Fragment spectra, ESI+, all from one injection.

MsmsSpectrum(SpectrumId=1, PrecursorCharge="1+", PrecursorMz=878.8179, mz=[95.0856, 97.1012, 109.1012, 111.1167, 121.1016, 123.1170, 135.1167, 137.1320, 151.1485, 184.0731, 239.2364, 247.2411, 265.2522, 267.2671, 313.2741, 549.4860, 551.5056, 577.5187, 579.5344, 605.5499, 607.5682, 633.5938], abundance=[274, 111, 192, 76, 33, 118, 76, 64, 34, 129, 124, 45, 146, 44, 24, 43, 115, 981, 807, 1000, 25, 41], ann=["C7H11+", "C7H13+", "C8H13+", "C8H15+", "", "C9H15+", "C10H15+", "C10H17+", "", "", "C16H31O+", "C18H31+", "C18H33O+", "C18H35O+", "", "C35H65O4+", "C35H67O4+", "C37H69O4+", "C37H71O4+", "C39H73O4+", "", ""])
Assignment: triacylglycerol; TG 52:1; C55H104O6; [M+NH4]+. Eluted at 4298 s.

MsmsSpectrum(SpectrumId=2, PrecursorCharge="1+", PrecursorMz=603.5350, mz=[93.0700, 95.0856, 97.1012, 107.0856, 109.1012, 111.0804, 111.1168, 121.1012, 123.1168, 135.1167, 137.1325, 139.1117, 149.1323, 151.1479, 153.1273, 163.1480, 165.1635, 167.1420, 177.1636, 247.2417, 265.2522, 603.5340], abundance=[105, 527, 292, 116, 374, 31, 163, 354, 148, 379, 64, 30, 186, 64, 59, 87, 67, 28, 35, 167, 401, 1000], ann=["C7H9+", "C7H11+", "C7H13+", "C8H11+", "C8H13+", "C7H11O+", "C8H15+", "C9H13+", "C9H15+", "C10H15+", "C10H17+", "C9H15O+", "C11H17+", "C11H19+", "C10H17O+", "C12H19+", "C12H21+", "C11H19O+", "C13H21+", "C18H31+", "C18H33O+", "precursor"])
Assignment: The ion is C39H71O4+. Likely class: Glycerolipids. Estimated probability 1.00. Eluted at 4302 s.

MsmsSpectrum(SpectrumId=3, PrecursorCharge="1+", PrecursorMz=982.8799, mz=[91.0543, 93.0699, 95.0856, 97.1013, 105.0699, 107.0855, 109.1012, 111.1169, 119.0856, 121.1012, 123.1168, 131.0856, 133.1012, 135.1167, 137.1324, 145.1011, 147.1168, 149.1324, 161.1320, 163.1478, 265.2527, 683.5989], abundance=[190, 440, 1000, 348, 221, 307, 594, 134, 154, 558, 270, 126, 190, 410, 137, 115, 120, 215, 92, 147, 93, 108], ann=["C7H7+", "C7H9+", "C7H11+", "C7H13+", "C8H9+", "C8H11+", "C8H13+", "C8H15+", "C9H11+", "C9H13+", "C9H15+", "C10H11+", "C10H13+", "C10H15+", "C10H17+", "C11H13+", "C11H15+", "C11H17+", "C12H17+", "C12H19+", "C18H33O+", "C45H79O4+"])
Assignment: C63H116NO6+; most likely C63H112O6 as [M+NH4]+. No structure assigned. Likely class: Glycerolipids. Estimated probability 0.94. Eluted at 4304 s.

MsmsSpectrum(SpectrumId=4, PrecursorCharge="1+", PrecursorMz=577.5190, mz=[93.0699, 95.0856, 97.1013, 99.0805, 107.0856, 109.1012, 111.1168, 121.1012, 123.1169, 125.1325, 135.1168, 137.1323, 149.1323, 151.1482, 153.1271, 163.1471, 165.1638, 221.2262, 239.2365, 247.2420, 265.2524, 577.5184], abundance=[106, 842, 377, 31, 83, 575, 162, 294, 261, 51, 283, 132, 132, 86, 29, 38, 69, 37, 138, 109, 230, 1000], ann=["C7H9+", "C7H11+", "C7H13+", "", "C8H11+", "C8H13+", "C8H15+", "C9H13+", "C9H15+", "C9H17+", "C10H15+", "C10H17+", "C11H17+", "C11H19+", "", "C12H19+", "C12H21+", "C16H29+", "C16H31O+", "C18H31+", "C18H33O+", "precursor"])
Assignment: The ion is C37H69O4+. Likely class: Glycerolipids. Estimated probability 1.00. Eluted at 4315 s.

MsmsSpectrum(SpectrumId=5, PrecursorCharge="1+", PrecursorMz=932.8634, mz=[95.0856, 97.1012, 109.1012, 111.1167, 121.1012, 123.1168, 135.1167, 137.1324, 239.2363, 247.2412, 265.2521, 293.2834, 321.3147, 549.4868, 577.5182, 603.5333, 605.5494, 631.5651, 633.5807, 659.5956, 661.6125, 687.6287], abundance=[291, 196, 222, 100, 110, 151, 130, 67, 78, 60, 211, 110, 72, 118, 527, 128, 740, 402, 1000, 589, 64, 67], ann=["C7H11+", "C7H13+", "C8H13+", "C8H15+", "C9H13+", "C9H15+", "C10H15+", "C10H17+", "C16H31O+", "C18H31+", "C18H33O+", "C20H37O+", "C22H41O+", "C35H65O4+", "C37H69O4+", "C39H71O4+", "C39H73O4+", "C41H75O4+", "C41H77O4+", "C43H79O4+", "C43H81O4+", "C45H83O4+"])
Assignment: [M+NH4]+ of TG 56:2, C59H110O6 (rule-based lipid annotation). Eluted at 4324 s.

MsmsSpectrum(SpectrumId=6, PrecursorCharge="1+", PrecursorMz=984.8932, mz=[95.0856, 97.1013, 109.1013, 111.1170, 121.1012, 123.1168, 135.1168, 137.1324, 149.1325, 247.2420, 265.2523, 339.2896, 347.3306, 575.5032, 601.5193, 603.5342, 631.5649, 657.5798, 659.5970, 685.6119, 687.6284, 713.6441], abundance=[263, 108, 197, 71, 160, 108, 146, 53, 73, 76, 210, 55, 65, 70, 83, 522, 94, 120, 50, 1000, 86, 58], ann=["C7H11+", "C7H13+", "C8H13+", "C8H15+", "C9H13+", "C9H15+", "C10H15+", "C10H17+", "C11H17+", "C18H31+", "C18H33O+", "C21H39O3+", "C24H43O+", "C37H67O4+", "C39H69O4+", "C39H71O4+", "C41H75O4+", "C43H77O4+", "C43H79O4+", "C45H81O4+", "C45H83O4+", "C47H85O4+"])
Assignment: [M+NH4]+ of TG 60:4, C63H114O6 (rule-based lipid annotation). Eluted at 4326 s.

MsmsSpectrum(SpectrumId=7, PrecursorCharge="1+", PrecursorMz=946.8808, mz=[95.0856, 97.1013, 109.1012, 111.1167, 121.1012, 123.1167, 135.1168, 239.2364, 265.2526, 563.5017, 577.5183, 591.5323, 605.5501, 619.5648, 631.5660, 633.5807, 645.5804, 647.5967, 659.5970, 661.6132, 673.6117, 687.6273], abundance=[452, 257, 328, 164, 125, 190, 174, 109, 218, 371, 471, 383, 291, 377, 112, 354, 315, 1000, 238, 184, 723, 138], ann=["C7H11+", "C7H13+", "C8H13+", "C8H15+", "C9H13+", "C9H15+", "C10H15+", "C16H31O+", "C18H33O+", "C36H67O4+", "C37H69O4+", "C38H71O4+", "C39H73O4+", "C40H75O4+", "C41H75O4+", "C41H77O4+", "C42H77O4+", "C42H79O4+", "C43H79O4+", "C43H81O4+", "C44H81O4+", "C45H83O4+"])
Assignment: [M+NH4]+ of TG 57:2, C60H112O6 (rule-based lipid annotation). Eluted at 4340 s.

MsmsSpectrum(SpectrumId=8, PrecursorCharge="1+", PrecursorMz=972.8951, mz=[95.0856, 97.1013, 109.1013, 111.1168, 121.1012, 123.1168, 135.1169, 149.1326, 247.2414, 265.2523, 575.5038, 589.5181, 603.5345, 617.5503, 631.5646, 645.5804, 659.5967, 671.5966, 673.6123, 687.6281, 699.6274, 701.6437], abundance=[348, 203, 240, 122, 186, 145, 205, 112, 83, 209, 88, 355, 235, 183, 96, 162, 234, 73, 1000, 312, 92, 114], ann=["C7H11+", "C7H13+", "C8H13+", "C8H15+", "C9H13+", "C9H15+", "C10H15+", "C11H17+", "C18H31+", "C18H33O+", "C37H67O4+", "C38H69O4+", "C39H71O4+", "C40H73O4+", "C41H75O4+", "C42H77O4+", "C43H79O4+", "C44H79O4+", "C44H81O4+", "C45H83O4+", "C46H83O4+", "C46H85O4+"])
Assignment: Level 3: TG 59:3 | C62H114O6 | [M+NH4]+. Eluted at 4346 s.

MsmsSpectrum(SpectrumId=9, PrecursorCharge="1+", PrecursorMz=605.5500, mz=[93.0699, 95.0856, 97.1012, 107.0856, 109.1012, 111.1168, 121.1012, 123.1168, 125.1325, 135.1168, 137.1324, 149.1324, 151.1482, 163.1481, 165.1630, 239.2366, 247.2408, 265.2522, 267.2692, 275.2723, 293.2837, 605.5486], abundance=[68, 705, 391, 73, 527, 176, 261, 245, 40, 229, 112, 109, 58, 46, 36, 86, 51, 124, 40, 48, 122, 1000], ann=["C7H9+", "C7H11+", "C7H13+", "C8H11+", "C8H13+", "C8H15+", "C9H13+", "C9H15+", "C9H17+", "C10H15+", "C10H17+", "C11H17+", "C11H19+", "C12H19+", "C12H21+", "C16H31O+", "", "C18H33O+", "C18H35O+", "C20H35+", "C20H37O+", "precursor"])
Assignment: C39H73O4+; most likely C39H74O5 as [M+H-H2O]+. No structure assigned. Likely class: Glycerolipids. Estimated probability 0.94. Eluted at 4347 s.

MsmsSpectrum(SpectrumId=10, PrecursorCharge="1+", PrecursorMz=934.8793, mz=[512.1360, 523.5970, 535.5602, 549.5543, 550.5469, 551.5565, 552.1820, 577.6145, 578.3770, 579.5718, 605.5497, 607.5824, 633.6616, 634.2965, 635.7183, 661.7571, 663.3308, 676.1328, 689.7855, 690.7987, 916.7117, 917.8749], abundance=[14, 62, 13, 88, 24, 380, 23, 364, 16, 282, 327, 252, 769, 15, 508, 1000, 85, 14, 120, 16, 28, 228], ann=["", "", "", "", "", "", "", "", "", "C38H75O3+", "C39H73O4+", "", "", "", "", "C47H97+", "", "", "", "", "", ""])
Assignment: The ion is C59H116NO6+. Likely class: Glycerolipids. Estimated probability 0.91. Eluted at 4361 s.

MsmsSpectrum(SpectrumId=11, PrecursorCharge="1+", PrecursorMz=908.8663, mz=[95.0855, 97.1013, 109.1012, 111.1169, 123.1166, 137.1323, 151.1477, 184.0728, 185.0752, 192.8181, 239.2395, 249.2561, 267.2672, 284.2905, 336.0220, 341.3042, 372.7939, 523.4773, 607.5646, 635.5987, 663.6290, 803.9401], abundance=[919, 404, 546, 239, 340, 160, 68, 649, 69, 44, 58, 58, 113, 47, 53, 67, 44, 77, 1000, 167, 86, 51], ann=["C7H11+", "C7H13+", "C8H13+", "C8H15+", "C9H15+", "C10H17+", "C11H19+", "", "", "", "", "", "C18H35O+", "", "", "C21H41O3+", "", "", "C39H75O4+", "C41H79O4+", "C43H83O4+", ""])
Assignment: Level 3: TG 54:0 | C57H110O6 | [M+NH4]+. Eluted at 4362 s.

MsmsSpectrum(SpectrumId=12, PrecursorCharge="1+", PrecursorMz=974.9102, mz=[95.0856, 97.1012, 109.1011, 111.1168, 121.1012, 123.1167, 135.1167, 265.2521, 563.5018, 577.5175, 578.5214, 591.5335, 592.5369, 606.5508, 662.6159, 674.6160, 675.6266, 676.6308, 688.6293, 690.6464, 701.6418, 702.6466], abundance=[517, 281, 380, 187, 150, 230, 223, 205, 132, 330, 476, 276, 425, 132, 284, 177, 472, 1000, 196, 153, 263, 773], ann=["C7H11+", "C7H13+", "C8H13+", "C8H15+", "C9H13+", "C9H15+", "C10H15+", "C18H33O+", "C36H67O4+", "C37H69O4+", "", "C38H71O4+", "", "", "", "", "C44H83O4+", "", "", "", "C46H85O4+", ""])
Assignment: Lipid: TG 59:2 (C62H116O6, [M+NH4]+). Eluted at 4376 s.

MsmsSpectrum(SpectrumId=13, PrecursorCharge="1+", PrecursorMz=922.8812, mz=[95.0856, 97.1012, 109.1012, 111.1168, 123.1168, 137.1320, 151.1475, 184.0726, 225.2223, 239.2367, 509.4485, 523.4723, 537.4867, 551.4999, 565.5182, 619.5948, 621.5793, 635.5949, 641.5939, 649.6119, 663.6280, 677.6431], abundance=[257, 167, 209, 93, 150, 75, 44, 137, 45, 150, 76, 260, 505, 147, 91, 59, 139, 146, 47, 1000, 588, 367], ann=["C7H11+", "C7H13+", "C8H13+", "C8H15+", "C9H15+", "C10H17+", "C11H19+", "", "C15H29O+", "C16H31O+", "", "C33H63O4+", "C34H65O4+", "", "C36H69O4+", "", "C40H77O4+", "C41H79O4+", "", "C42H81O4+", "C43H83O4+", "C44H85O4+"])
Assignment: Level 3: TG 55:0 | C58H112O6 | [M+NH4]+. Eluted at 4382 s.

MsmsSpectrum(SpectrumId=14, PrecursorCharge="1+", PrecursorMz=901.8588, mz=[93.0701, 95.0856, 97.0653, 97.1012, 107.0855, 109.1012, 111.0798, 111.1170, 115.0758, 121.1010, 123.1167, 125.0963, 125.1324, 135.1169, 139.1120, 149.1325, 153.1272, 163.1475, 184.0731, 229.2160, 247.2408, 257.2474], abundance=[124, 483, 92, 1000, 122, 492, 78, 377, 80, 299, 242, 128, 78, 349, 121, 261, 145, 104, 273, 77, 95, 400], ann=["C7H9+", "C7H11+", "C6H9O+", "C7H13+", "C8H11+", "C8H13+", "C7H11O+", "C8H15+", "C6H11O2+", "C9H13+", "C9H15+", "C8H13O+", "C9H17+", "C10H15+", "C9H15O+", "C11H17+", "C10H17O+", "C12H19+", "C9H12O4+•", "C14H29O2+", "", "C16H33O2+"])
Assignment: Tentative composition C59H113O5+. Eluted at 4388 s.

MsmsSpectrum(SpectrumId=15, PrecursorCharge="1+", PrecursorMz=1014.9419, mz=[95.0857, 97.1013, 109.1013, 111.1169, 121.1012, 123.1169, 135.1168, 137.1324, 149.1324, 247.2420, 265.2524, 293.2837, 339.2895, 349.3463, 377.3778, 603.5345, 605.5500, 631.5656, 659.5964, 687.6282, 713.6418, 715.6597], abundance=[197, 147, 163, 74, 119, 75, 118, 45, 67, 63, 193, 52, 40, 63, 109, 493, 67, 282, 46, 290, 43, 1000], ann=["C7H11+", "C7H13+", "C8H13+", "C8H15+", "C9H13+", "C9H15+", "C10H15+", "C10H17+", "C11H17+", "C18H31+", "C18H33O+", "C20H37O+", "", "C24H45O+", "C26H49O+", "C39H71O4+", "C39H73O4+", "C41H75O4+", "C43H79O4+", "C45H83O4+", "C47H85O4+", "C47H87O4+"])
Assignment: [M+NH4]+ of TG 62:3, C65H120O6 (rule-based lipid annotation). Eluted at 4390 s.

MsmsSpectrum(SpectrumId=16, PrecursorCharge="1+", PrecursorMz=663.4533, mz=[95.0856, 97.1012, 109.1013, 111.1167, 123.1169, 383.1405, 439.2028, 495.2653, 551.3276, 607.3902], abundance=[47, 24, 40, 13, 15, 13, 170, 1000, 541, 116], ann=["", "", "", "", "", "C22H24O4P+", "C26H32O4P+", "C30H40O4P+", "C34H48O4P+", "C38H56O4P+ (C4H8 lost)"])
Assignment: [M+H]+ of Tris(2,4-di-tert-butylphenyl)phosphate (C42H63O4P); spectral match. CC(C)(C)c1ccc(OP(=O)(Oc2ccc(C(C)(C)C)cc2C(C)(C)C)Oc2ccc(C(C)(C)C)cc2C(C)(C)C)c(C(C)(C)C)c1. (Organic acids and derivatives > Organic phosphoric acids and derivatives). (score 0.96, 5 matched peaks). Eluted at 4395 s.

MsmsSpectrum(SpectrumId=17, PrecursorCharge="1+", PrecursorMz=369.3517, mz=[95.0856, 107.0855, 109.1012, 119.0855, 121.1011, 123.1167, 133.1011, 135.1167, 147.1167, 149.1323, 161.1322, 163.1479, 175.1480, 189.1636, 203.1789, 215.1790, 229.1946, 243.2103, 257.2259, 259.2418, 327.0774, 369.3514], abundance=[359, 156, 453, 120, 206, 202, 172, 433, 664, 255, 578, 136, 237, 172, 143, 181, 110, 174, 124, 195, 306, 1000], ann=["C7H11+", "C8H11+", "C8H13+", "C9H11+", "C9H13+", "C9H15+", "C10H13+", "C10H15+", "C11H15+", "C11H17+", "C12H17+", "C12H19+", "C13H19+", "C14H21+", "C15H23+", "C16H23+", "C17H25+", "C18H27+", "C19H29+", "C19H31+", "", "precursor"])
Assignment: The ion is C27H45+. Likely class: Steroids and steroid derivatives. Estimated probability 1.00. Eluted at 4402 s.

MsmsSpectrum(SpectrumId=18, PrecursorCharge="1+", PrecursorMz=950.9119, mz=[95.0856, 97.1013, 109.1011, 111.1168, 123.1168, 137.1321, 151.1485, 211.9960, 239.2364, 336.9843, 439.9559, 440.7200, 466.8752, 537.4843, 551.4990, 565.5174, 647.6282, 663.6338, 669.6174, 677.6428, 691.6596, 805.3179], abundance=[1000, 809, 848, 382, 341, 155, 109, 75, 171, 83, 77, 78, 82, 147, 132, 194, 133, 160, 152, 590, 155, 90], ann=["C7H11+", "C7H13+", "C8H13+", "C8H15+", "C9H15+", "C10H17+", "C11H19+", "", "C16H31O+", "", "", "", "", "", "", "C36H69O4+", "", "", "", "C44H85O4+", "C45H87O4+", ""])
Assignment: triacylglycerol; TG 57:0; C60H116O6; [M+NH4]+. Eluted at 4414 s.

MsmsSpectrum(SpectrumId=19, PrecursorCharge="1+", PrecursorMz=1042.9729, mz=[95.0856, 97.1013, 109.1011, 111.1168, 121.1010, 123.1167, 135.1167, 149.1318, 247.2426, 265.2519, 293.2842, 321.3147, 349.3474, 377.3778, 603.5336, 631.5646, 659.5962, 661.6088, 687.6277, 715.6589, 743.6907, 769.7008], abundance=[328, 226, 290, 119, 167, 174, 133, 85, 81, 220, 89, 74, 67, 99, 182, 576, 267, 82, 246, 535, 1000, 77], ann=["C7H11+", "C7H13+", "C8H13+", "C8H15+", "C9H13+", "C9H15+", "C10H15+", "C11H17+", "C18H31+", "C18H33O+", "C20H37O+", "C22H41O+", "C24H45O+", "C26H49O+", "C39H71O4+", "C41H75O4+", "C43H79O4+", "", "C45H83O4+", "C47H87O4+", "C49H91O4+", ""])
Assignment: Tentative composition C67H128NO6+. Eluted at 4423 s.

MsmsSpectrum(SpectrumId=20, PrecursorCharge="1+", PrecursorMz=357.3002, mz=[95.0852, 97.1020, 105.0807, 109.1009, 115.0389, 123.1166, 135.1165, 268.9977, 272.9135, 274.8239, 274.9666, 281.1335, 287.0063, 310.1343, 315.0086, 332.9360, 339.2324, 339.2678, 357.2969], abundance=[74, 63, 60, 107, 1000, 81, 90, 84, 83, 54, 79, 57, 267, 51, 69, 122, 73, 110, 116], ann=["C7H11+", "C7H13+", "", "C8H13+", "C5H7O3+", "C9H15+", "C10H15+", "", "", "", "", "", "", "", "", "", "", "", "precursor"])
Assignment: C21H41O4+; most likely C21H40O4 as [M+H]+. No structure assigned. Likely class: Fatty Acyls. Estimated probability 0.91. Eluted at 4519 s.

MsmsSpectrum(SpectrumId=21, PrecursorCharge="1+", PrecursorMz=663.4534, mz=[383.1407, 439.2024, 495.2647, 551.3272, 607.3895], abundance=[13, 160, 1000, 521, 112], ann=["C22H24O4P+", "C26H32O4P+", "C30H40O4P+", "C34H48O4P+", "C38H56O4P+ (C4H8 lost)"])
Assignment: [M+H]+ of Tris(2,4-di-tert-butylphenyl)phosphate (C42H63O4P); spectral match. c1(C(C)(C)C)ccc(OP(=O)(Oc2ccc(C(C)(C)C)cc2C(C)(C)C)Oc2ccc(C(C)(C)C)cc2C(C)(C)C)c(C(C)(C)C)c1 Isomers are not excluded. (Organic phosphoric acids and derivatives). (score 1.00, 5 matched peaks). Eluted at 4590 s.

MsmsSpectrum(SpectrumId=22, PrecursorCharge="1+", PrecursorMz=663.4537, mz=[383.1401, 439.2030, 495.2653, 551.3278, 607.3900, 663.4574], abundance=[16, 165, 1000, 567, 131, 12], ann=["C22H24O4P+", "C26H32O4P+", "C30H40O4P+", "C34H48O4P+", "C38H56O4P+ (C4H8 lost)", "precursor"])
Assignment: Tris(2,4-di-tert-butylphenyl)phosphate, C42H63O4P, [M+H]+, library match (level 2). SMILES CC(C)(C)c1ccc(OP(=O)(Oc2ccc(C(C)(C)C)cc2C(C)(C)C)Oc2ccc(C(C)(C)C)cc2C(C)(C)C)c(C(C)(C)C)c1. Compound class: Organic acids and derivatives > Organic phosphoric acids and derivatives. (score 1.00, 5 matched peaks). Eluted at 4720 s.

MsmsSpectrum(SpectrumId=23, PrecursorCharge="1+", PrecursorMz=279.1593, mz=[95.0856, 107.0861, 109.1008, 121.1012, 123.0805, 123.1168, 135.0802, 135.1165, 149.0231, 159.1169, 182.9913, 201.0456, 205.9751, 206.9728, 207.9667, 218.9079, 219.0392, 221.0070, 223.9785, 237.0461, 261.1657, 261.2179], abundance=[241, 122, 190, 162, 115, 175, 89, 125, 1000, 99, 144, 112, 88, 99, 110, 185, 570, 93, 116, 104, 176, 173], ann=["C7H11+", "C8H11+", "C8H13+", "C9H13+", "C8H11O+", "C9H15+", "C9H11O+", "C10H15+", "C8H5O3+", "C12H15+", "", "", "", "", "", "", "", "", "", "", "", ""])
Assignment: The ion is C16H23O4+. Likely class: Benzene and substituted derivatives. Estimated probability 0.99. Eluted at 4762 s.

MsmsSpectrum(SpectrumId=24, PrecursorCharge="1+", PrecursorMz=279.1592, mz=[93.0700, 95.0856, 105.0693, 107.0856, 109.1012, 119.0860, 121.1011, 123.0808, 123.0917, 123.1175, 133.1012, 135.1170, 149.0232, 201.0460, 205.9735, 206.9723, 218.9072, 219.0412, 222.9761, 261.1310, 261.1626, 261.2160], abundance=[113, 359, 110, 145, 210, 119, 189, 106, 126, 201, 102, 129, 1000, 535, 134, 121, 136, 393, 219, 117, 196, 139], ann=["C7H9+", "C7H11+", "C8H9+", "C8H11+", "C8H13+", "C9H11+", "C9H13+", "C8H11O+", "", "C9H15+", "C10H13+", "C10H15+", "C8H5O3+", "", "", "", "", "", "", "", "", ""])
Assignment: The ion is C16H23O4+. Estimated probability 1.00. Eluted at 4828 s.

MsmsSpectrum(SpectrumId=25, PrecursorCharge="1+", PrecursorMz=663.4541, mz=[383.1432, 439.2027, 495.2653, 551.3279, 607.3898, 663.4613], abundance=[13, 162, 1000, 583, 128, 10], ann=["", "C26H32O4P+", "C30H40O4P+", "C34H48O4P+", "C38H56O4P+ (C4H8 lost)", "precursor"])
Assignment: Neutral formula C42H63O4P ([M+H]+); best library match Tris(2,4-di-tert-butylphenyl)phosphate, SMILES CC(C)(C)c1ccc(OP(=O)(Oc2ccc(C(C)(C)C)cc2C(C)(C)C)Oc2ccc(C(C)(C)C)cc2C(C)(C)C)c(C(C)(C)C)c1. (Organic acids and derivatives > Organic phosphoric acids and derivatives). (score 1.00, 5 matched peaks). Eluted at 4849 s.

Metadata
Organism: Homo sapiens
Instrument: LTQ Orbitrap Velos
Method: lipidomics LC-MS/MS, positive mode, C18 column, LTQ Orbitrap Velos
Material: cultured lung cells, lipid extract
Strain: Calu-3
Extract: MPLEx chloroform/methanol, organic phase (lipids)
Time: 0 h
Treatment: pandemic H1N1 influenza virus (Cal04)
Study: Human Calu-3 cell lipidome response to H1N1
